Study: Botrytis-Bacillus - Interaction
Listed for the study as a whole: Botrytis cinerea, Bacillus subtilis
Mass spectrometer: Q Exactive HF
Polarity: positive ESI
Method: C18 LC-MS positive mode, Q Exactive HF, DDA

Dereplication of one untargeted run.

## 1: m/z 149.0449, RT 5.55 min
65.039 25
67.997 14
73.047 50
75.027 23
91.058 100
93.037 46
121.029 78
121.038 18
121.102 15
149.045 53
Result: Unknown.

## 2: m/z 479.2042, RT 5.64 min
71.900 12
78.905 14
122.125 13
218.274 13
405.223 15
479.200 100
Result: Not annotated.

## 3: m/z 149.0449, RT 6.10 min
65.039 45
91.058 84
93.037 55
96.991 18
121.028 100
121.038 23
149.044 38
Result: Unassigned.

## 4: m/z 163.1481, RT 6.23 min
55.055 7 C4H7+
57.071 6 C4H9+
60.956 4
67.055 23 C5H7+ (loss of C7H12)
69.070 17 C5H9+ (loss of C7H10)
72.938 13
79.055 32 C6H7+ (loss of C6H12)
80.091 5
81.070 84 C6H9+ (loss of C6H10)
83.086 13 C6H11+ (loss of C6H8)
91.055 4 C7H7+ (loss of C5H12)
93.070 60 C7H9+ (loss of C5H10)
95.086 79 C7H11+ (loss of C5H8)
107.086 73 C8H11+ (loss of C4H8)
109.101 6 C8H13+ (loss of C4H6)
113.964 34
121.101 86 C9H13+ (loss of C3H6)
131.975 23
135.117 10 C10H15+ (loss of C2H4)
163.148 100 precursor
Result: Composition C12H19+; not identified further. Estimated probability 0.99.
